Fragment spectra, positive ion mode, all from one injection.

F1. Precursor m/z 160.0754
51.023 999 C4H3+
52.018 149 C3H2N+
52.030 446
54.032 95
63.020 231
75.024 111
76.030 205
77.039 819 C6H5+ (loss of C4H5NO)
78.042 200
89.036 139
102.048 97
105.042 115
115.055 122 C9H7+ (loss of CH3NO)
130.064 199 C9H8N+ (loss of CH2O)
Assignment: Ion formula C10H10NO+; adduct and structure open. Estimated probability 1.00. tR 34 s.

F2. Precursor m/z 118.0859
55.931 62
56.049 622 C3H6N+ (loss of C2H6O2)
58.066 999 C3H8N+ (loss of C2H4O2)
60.987 277
63.928 46
Assignment: Ion formula C5H12NO2+; adduct and structure open. Estimated probability 1.00. tR 12 s.

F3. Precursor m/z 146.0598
50.014 102
51.022 999 C4H3+ (loss of C5H5NO)
52.024 63
53.000 44
63.022 124 C5H3+ (loss of C4H5NO)
64.027 75
65.037 183 C5H5+ (loss of C4H3NO)
73.008 46
74.013 408
75.021 636
76.016 285
77.037 178 C6H5+ (loss of C3H3NO)
89.034 221
91.051 117
Assignment: Ion formula C9H8NO+; adduct and structure open. Estimated probability 1.00. tR 66 s.

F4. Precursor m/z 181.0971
53.037 49 C4H5+
56.980 107
68.051 82 C4H6N+
70.065 999 C4H8N+
71.064 68
82.991 164
Assignment: Ion formula C9H13N2O2+; adduct and structure open. Estimated probability 0.99. tR 35 s.

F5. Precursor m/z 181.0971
51.021 208
52.017 168 C3H2N+
54.031 219
55.052 101
58.994 181
68.050 434 C4H6N+
70.064 999 C4H8N+
71.065 449
80.048 324 C5H6N+
89.039 128 C7H5+ (loss of C2H8N2O2)
94.064 245 C6H8N+ (loss of C3H5NO2)
135.016 89
Assignment: Ion formula C9H13N2O2+; adduct and structure open. Estimated probability 1.00. tR 36 s.

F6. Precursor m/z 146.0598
50.014 186
51.023 999 C4H3+ (loss of C5H5NO)
52.030 125
62.014 54
63.023 241 C5H3+ (loss of C4H5NO)
63.094 38
64.028 65
65.037 198 C5H5+ (loss of C4H3NO)
65.968 46
66.044 56
74.014 132
75.022 228
77.037 179 C6H5+ (loss of C3H3NO)
79.027 64
Assignment: Ion formula C9H8NO+; adduct and structure open. Estimated probability 1.00. tR 43 s.

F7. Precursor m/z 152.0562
51.940 82
53.013 999 C2HN2+ (loss of C3H5N3O)
55.027 45 C2H3N2+ (loss of C3H3N3O)
56.993 75
65.008 30
68.023 169
111.890 31
Assignment: Ion formula C5H6N5O+; adduct and structure open. Likely class: Imidazopyrimidines. Estimated probability 1.00. tR 26 s.

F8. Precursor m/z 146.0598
50.015 282
51.023 999 C4H3+ (loss of C5H5NO)
52.018 32
54.031 34
62.015 100
63.023 339 C5H3+ (loss of C4H5NO)
65.038 132 C5H5+ (loss of C4H3NO)
74.016 49
75.022 113
77.039 204 C6H5+ (loss of C3H3NO)
78.031 72
89.036 69
90.043 27
114.029 48
Assignment: Ion formula C9H8NO+; adduct and structure open. Estimated probability 1.00. tR 64 s.

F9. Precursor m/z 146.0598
50.014 173
51.022 999 C4H3+ (loss of C5H5NO)
52.029 104
53.038 134 C4H5+ (loss of C5H3NO)
62.013 116
63.022 339 C5H3+ (loss of C4H5NO)
64.031 171
65.037 229 C5H5+ (loss of C4H3NO)
74.013 214
75.020 106
77.036 211
79.039 96
89.037 145 C7H5+ (loss of C2H3NO)
99.018 93
Assignment: Ion formula C9H8NO+; adduct and structure open. Estimated probability 1.00. tR 44 s.

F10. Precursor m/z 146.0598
50.014 270
51.022 999 C4H3+ (loss of C5H5NO)
52.029 153
60.992 68
63.024 143 C5H3+ (loss of C4H5NO)
65.039 170 C5H5+ (loss of C4H3NO)
66.044 98
74.015 254
75.024 190
76.017 179
77.036 125
78.032 200 C5H4N+ (loss of C4H4O)
89.039 72 C7H5+ (loss of C2H3NO)
117.051 90
Assignment: Ion formula C9H8NO+; adduct and structure open. Estimated probability 1.00. tR 45 s.

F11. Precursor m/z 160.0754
50.014 212
51.022 515 C4H3+
52.029 141
63.023 417 C5H3+ (loss of C5H7NO)
65.038 211 C5H5+ (loss of C5H5NO)
66.032 99 C4H4N+ (loss of C6H6O)
75.023 91
76.030 113
77.038 999 C6H5+ (loss of C4H5NO)
89.039 285 C7H5+ (loss of C3H5NO)
90.047 97
103.053 185 C8H7+ (loss of C2H3NO)
115.053 237 C9H7+ (loss of CH3NO)
116.056 98
Assignment: Ion formula C10H10NO+; adduct and structure open. Estimated probability 1.00. tR 32 s.

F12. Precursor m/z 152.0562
51.022 195
53.013 999 C2HN2+ (loss of C3H5N3O)
54.017 172
55.028 353 C2H3N2+ (loss of C3H3N3O)
60.000 48
65.011 114
67.030 135 C3H3N2+ (loss of C2H3N3O)
68.023 107
69.006 157
80.048 116
Assignment: Ion formula C5H6N5O+; adduct and structure open. Estimated probability 0.99. tR 28 s.

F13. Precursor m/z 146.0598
50.014 194
51.023 999 C4H3+ (loss of C5H5NO)
52.025 104
61.009 29
62.016 50
63.023 156 C5H3+ (loss of C4H5NO)
65.038 120 C5H5+ (loss of C4H3NO)
74.013 74
75.023 45
76.015 39
77.039 149 C6H5+ (loss of C3H3NO)
80.047 62
89.038 237 C7H5+ (loss of C2H3NO)
91.051 45
Assignment: Ion formula C9H8NO+; adduct and structure open. Estimated probability 1.00. tR 63 s.

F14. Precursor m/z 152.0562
51.023 237
52.030 95
53.013 999 C2HN2+ (loss of C3H5N3O)
55.030 144 C2H3N2+ (loss of C3H3N3O)
55.978 95
56.014 151 C2H2NO+ (loss of C3H4N4)
65.013 176 C3HN2+ (loss of C2H5N3O)
65.040 39
65.999 75 C3NO+ (loss of C2H6N4)
68.023 582
139.905 76
Assignment: Ion formula C5H6N5O+; adduct and structure open. Estimated probability 0.99. tR 27 s.

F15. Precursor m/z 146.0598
50.015 171
51.023 999 C4H3+ (loss of C5H5NO)
52.028 42
54.034 37
63.023 53 C5H3+ (loss of C4H5NO)
65.038 219 C5H5+ (loss of C4H3NO)
66.030 37
66.040 55
74.013 139
75.009 61
77.038 288 C6H5+ (loss of C3H3NO)
78.037 34
89.038 205 C7H5+ (loss of C2H3NO)
90.045 114
Assignment: Ion formula C9H8NO+; adduct and structure open. Estimated probability 1.00. tR 63 s.

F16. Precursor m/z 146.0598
50.014 140
51.023 999 C4H3+ (loss of C5H5NO)
52.030 185
63.023 318 C5H3+ (loss of C4H5NO)
64.018 41 C4H2N+ (loss of C5H6O)
65.023 45
65.041 168
74.016 259
75.024 207
77.039 215 C6H5+ (loss of C3H3NO)
78.031 116
90.042 102
93.054 78
104.050 80 C7H6N+ (loss of C2H2O)
Assignment: Ion formula C9H8NO+; adduct and structure open. Estimated probability 1.00. tR 65 s.

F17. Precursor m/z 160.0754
50.015 155
51.022 642 C4H3+
52.031 115
62.015 90
63.022 129 C5H3+ (loss of C5H7NO)
64.017 65 C4H2N+ (loss of C6H8O)
75.022 134
77.038 999 C6H5+ (loss of C4H5NO)
78.033 65 C5H4N+ (loss of C5H6O)
89.038 373 C7H5+ (loss of C3H5NO)
102.043 64
103.053 72 C8H7+ (loss of C2H3NO)
115.054 88 C9H7+ (loss of CH3NO)
130.065 93 C9H8N+ (loss of CH2O)
Assignment: Ion formula C10H10NO+; adduct and structure open. Estimated probability 1.00. tR 33 s.

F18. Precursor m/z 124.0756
50.015 81
51.023 801 C4H3+ (loss of C3H7NO)
52.017 34
53.038 999 C4H5+ (loss of C3H5NO)
54.040 144
62.014 126
68.014 165 C3H2NO+ (loss of C4H8)
74.015 142
75.022 256
77.038 132 C6H5+ (loss of CH5NO)
80.048 639 C5H6N+ (loss of C2H4O)
94.064 131 C6H8N+ (loss of CH2O)
104.047 87
Assignment: Likely formula C7H9NO ([M+H]+, ion C7H10NO+). Estimated probability 0.92. tR 35 s.

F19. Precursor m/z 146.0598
50.015 110
51.023 999 C4H3+ (loss of C5H5NO)
52.030 33
54.035 62 C3H4N+ (loss of C6H4O)
62.016 57
63.022 80 C5H3+ (loss of C4H5NO)
65.039 223 C5H5+ (loss of C4H3NO)
74.013 216
75.021 99
77.038 130 C6H5+ (loss of C3H3NO)
78.034 101 C5H4N+ (loss of C4H4O)
79.039 70
89.038 224 C7H5+ (loss of C2H3NO)
104.050 38
Assignment: Ion formula C9H8NO+; adduct and structure open. Estimated probability 1.00. tR 44 s.

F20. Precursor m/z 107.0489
50.015 999
51.022 360 C4H3+ (loss of C3H4O)
55.017 98 C3H3O+ (loss of C4H4)
55.934 102
62.014 177
63.022 286 C5H3+ (loss of C2H4O)
74.015 97
81.939 30
Assignment: Ion formula C7H7O+; adduct and structure open. Estimated probability 0.99. tR 63 s.

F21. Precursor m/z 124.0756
50.015 153
51.023 999 C4H3+ (loss of C3H7NO)
51.937 135
52.022 160
53.035 326
57.935 30
58.992 321
63.022 491 C5H3+ (loss of C2H7NO)
67.041 380
68.051 162
77.035 149
80.047 85
Assignment: Likely formula C7H9NO ([M+H]+, ion C7H10NO+). Estimated probability 0.97. tR 36 s.
Structure candidates for C7H9NO [M+H]+, most likely first: 34% 4-Methoxyaniline, COc1ccc(N)cc1 | 12% 4-amino-2-methylphenol, Cc1cc(N)ccc1O | 4% 6-methyl-2-pyridinemethanol, Cc1cccc(CO)n1 | 50% other

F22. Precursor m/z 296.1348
57.034 168 C3H5O+
57.043 173
67.028 341 C3H3N2+
93.031 548
94.039 637 C4H4N3+
96.053 213
119.034 367
120.043 999
121.052 439
122.058 711
123.065 303
149.074 223
162.078 206
164.092 603
Assignment: [M+H]+ of C12H17N5O4. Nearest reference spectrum N6,N6-Dimethyladenosine, C1(O)C(CO)OC(n2cnc3c(N(C)C)ncnc32)C1O; the fit is partial, so an isomer is as likely. Class: Nucleosides, nucleotides, and analogues / Purine nucleosides. tR 42 s.

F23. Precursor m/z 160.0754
50.015 201
51.022 581 C4H3+
52.031 245
54.023 156
55.935 172
62.015 123
63.022 222 C5H3+ (loss of C5H7NO)
64.017 215 C4H2N+ (loss of C6H8O)
68.030 105
75.024 176
76.030 172
77.038 999 C6H5+ (loss of C4H5NO)
78.043 178
89.038 338 C7H5+ (loss of C3H5NO)
Assignment: Likely formula C10H9NO ([M+H]+, ion C10H10NO+). Estimated probability 0.93. tR 34 s.

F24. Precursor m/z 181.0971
53.037 205 C4H5+
69.054 107
70.065 999 C4H8N+
71.071 149
112.036 54
140.053 161
Assignment: Ion formula C9H13N2O2+; adduct and structure open. Estimated probability 0.99. tR 34 s.

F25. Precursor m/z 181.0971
53.038 158 C4H5+
55.934 50
56.049 53 C3H6N+
68.048 114 C4H6N+
70.066 999 C4H8N+
96.043 117 C5H6NO+ (loss of C4H7NO)
Assignment: Ion formula C9H13N2O2+; adduct and structure open. Estimated probability 0.99. tR 33 s.

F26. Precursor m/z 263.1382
51.022 308 C4H3+
55.055 214 C4H7+
57.059 127
65.037 268 C5H5+
72.081 164 C4H10N+
77.038 999 C6H5+
78.041 108
79.054 168 C6H7+
91.054 463 C7H7+
93.994 96 C4NO2+
107.048 308 C7H7O+
115.053 445 C9H7+
154.064 127 C11H8N+
181.078 121
Assignment: Likely formula C14H18N2O3 ([M+H]+, ion C14H19N2O3+). Estimated probability 0.94. tR 61 s.

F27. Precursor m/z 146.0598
50.015 203
51.022 999 C4H3+ (loss of C5H5NO)
52.018 96 C3H2N+ (loss of C6H6O)
53.002 49 C3HO+ (loss of C6H7N)
62.015 50
63.023 223 C5H3+ (loss of C4H5NO)
65.039 172 C5H5+ (loss of C4H3NO)
74.017 61
75.022 290
76.019 63
77.039 505 C6H5+ (loss of C3H3NO)
89.038 84 C7H5+ (loss of C2H3NO)
91.054 90 C7H7+ (loss of C2HNO)
92.049 66 C6H6N+ (loss of C3H2O)
Assignment: Ion formula C9H8NO+; adduct and structure open. Estimated probability 1.00. tR 64 s.

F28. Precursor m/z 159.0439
50.015 267
51.022 999 C4H3+
52.026 55
62.016 55
63.023 103 C5H3+ (loss of C5H4O2)
73.008 32
75.024 67
76.029 21
77.038 173 C6H5+ (loss of C4H2O2)
89.041 54
Assignment: Ion formula C10H7O2+; adduct and structure open. Estimated probability 1.00. tR 64 s.

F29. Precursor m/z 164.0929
51.019 142
52.019 551 C3H2N+
53.002 131
53.028 342
54.032 227 C3H4N+
55.054 213 C4H7+
66.021 999
67.029 964 C3H3N2+ (loss of C4H7N3)
77.039 136
79.027 288
80.049 177 C5H6N+ (loss of C2H4N4)
81.040 452
108.041 122
121.046 194
Assignment: Likely formula C7H9N5 ([M+H]+, ion C7H10N5+). Estimated probability 0.97. tR 32 s.
Structure candidates, most likely first: 43% 6-dimethylaminopurine, CN(C)c1ncnc2nc[nH]c12 as [M+H]+ | 10% 3,9-dimethyladenine, Cn1cnc2c(N)nc[n+](C)c21 as [M]+ | 47% other

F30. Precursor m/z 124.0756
50.015 422
51.023 739 C4H3+ (loss of C3H7NO)
52.030 279
52.999 262
53.039 999 C4H5+ (loss of C3H5NO)
54.042 90
55.937 266
57.933 62
63.022 127 C5H3+ (loss of C2H7NO)
67.040 171
80.049 404 C5H6N+ (loss of C2H4O)
92.046 55
94.067 176
Assignment: Likely formula C7H9NO ([M+H]+, ion C7H10NO+). Likely class: Pyridines and derivatives. Estimated probability 0.95. tR 29 s.

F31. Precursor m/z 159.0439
50.015 191
51.023 999 C4H3+
52.028 112
55.016 59
63.022 41 C5H3+ (loss of C5H4O2)
65.026 60
75.023 75
77.040 237 C6H5+ (loss of C4H2O2)
78.044 31
89.036 23
115.051 51
Assignment: Ion formula C10H7O2+; adduct and structure open. Estimated probability 1.00. tR 65 s.

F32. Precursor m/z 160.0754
51.022 999 C4H3+
52.031 145
54.021 76
62.013 78
63.022 220 C5H3+ (loss of C5H7NO)
65.037 110 C5H5+ (loss of C5H5NO)
77.038 755 C6H5+ (loss of C4H5NO)
79.027 88
89.037 345 C7H5+ (loss of C3H5NO)
90.042 184
102.046 81
115.054 145 C9H7+ (loss of CH3NO)
118.059 69
120.052 92
Assignment: Ion formula C10H10NO+; adduct and structure open. Estimated probability 1.00. tR 34 s.

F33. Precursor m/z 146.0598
50.015 289
51.022 999 C4H3+ (loss of C5H5NO)
52.025 286
63.022 119 C5H3+ (loss of C4H5NO)
64.027 71
74.016 212
75.020 59
77.038 209 C6H5+ (loss of C3H3NO)
78.033 52 C5H4N+ (loss of C4H4O)
78.046 69
80.049 82 C5H6N+ (loss of C4H2O)
91.041 68
92.050 52 C6H6N+ (loss of C3H2O)
117.061 39
Assignment: Ion formula C9H8NO+; adduct and structure open. Estimated probability 1.00. tR 45 s.

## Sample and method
Organism or sample type: Antarctic bacteria
Mass spectrometer: Agilent QTOF
Medium: YES
Dataset: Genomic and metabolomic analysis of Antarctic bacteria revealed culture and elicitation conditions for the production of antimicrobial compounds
Keywords: Metabolome, Antarctic, Bacteria
Accession: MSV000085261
